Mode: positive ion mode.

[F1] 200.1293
Intense (above 30% of base peak): 142.087 [C7H12NO2+ (loss of C3H6O)] | Moderate (5-30%): 70.065 [C4H8N+],96.081 [C6H10N+],143.090 | Faint (below 5%): 114.092
C10H18NO3+; most likely C10H17NO3 as [M+H]+. No structure assigned. RT = 2.0 min.
Ranked candidates for C10H17NO3 [M+H]+: 17% CC(=O)CC(C)N1CCCC1C(=O)O; 83% other

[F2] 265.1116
Intense (above 30% of base peak): 122.071 [C6H8N3+],144.048 [C6H10NOS+] | Moderate (5-30%): 81.045 [C4H5N2+],113.030,123.075,173.042
Ion formula C12H17N4OS+; adduct and structure open. Class: Diazines. RT = 1.3 min

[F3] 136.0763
Intense (above 30% of base peak): 91.055 [C7H7+ (loss of CH3NO)],119.049 [C8H7O+ (loss of NH3)] | Moderate (5-30%): 65.013,65.038 [C5H5+ (loss of C3H5NO)],77.039 [C6H5+ (loss of C2H5NO)],94.040,107.049 [C7H7O+ (loss of CH3N)],110.035,119.035,120.053,136.076 [C8H10NO+ precursor] | Faint (below 5%): 92.058
Ion formula C8H10NO+; adduct and structure open. Possibly formed in the source. RT = 2.0 min

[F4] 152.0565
Intense (above 30% of base peak): 135.030 [C5H3N4O+ (loss of NH3)],152.057 [C5H6N5O+ precursor] | Moderate (5-30%): 104.053,110.035 [C4H4N3O+ (loss of CH2N2)] | Faint (below 5%): 56.050,61.011,65.013,74.024,80.024,82.040,87.026,93.008,102.055,107.035,109.050 [C4H5N4+ (loss of HNCO)],111.038,128.046,133.032,134.036,134.046 [C5H4N5+ (loss of H2O)],136.033
Formula C5H5N5O, ion [M+H]+. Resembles guanine (Nc1nc(O)c2[nH]cnc2n1) but not peak for peak; possibly an isomer. Ambiguous: Isoguanine (Nc1nc(=O)[nH]c2nc[nH]c12) fits too. RT = 1.4 min

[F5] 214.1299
Intense (above 30% of base peak): 158.081 | Moderate (5-30%): 68.049 [C4H6N+],70.065 [C4H8N+],86.060 [C4H8NO+],94.065 [C6H8N+],116.070 [C5H10NO2+ (loss of C3H6N4)],155.081 [C7H11N2O2+ (loss of CH5N3)],214.130 [C8H16N5O2+ precursor] | Faint (below 5%): 85.040 [C3H5N2O+],98.060,112.076 [C6H10NO+],127.086,156.084,197.103
Tentative composition C8H16N5O2+. RT = 1.4 min

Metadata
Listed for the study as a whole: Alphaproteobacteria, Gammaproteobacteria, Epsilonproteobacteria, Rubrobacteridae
MS platform: maXis
Run details: extract: acetone extract of biomass; method: C18 reversed phase, positive ESI, maXis QToF; material: bacterial cells
Project: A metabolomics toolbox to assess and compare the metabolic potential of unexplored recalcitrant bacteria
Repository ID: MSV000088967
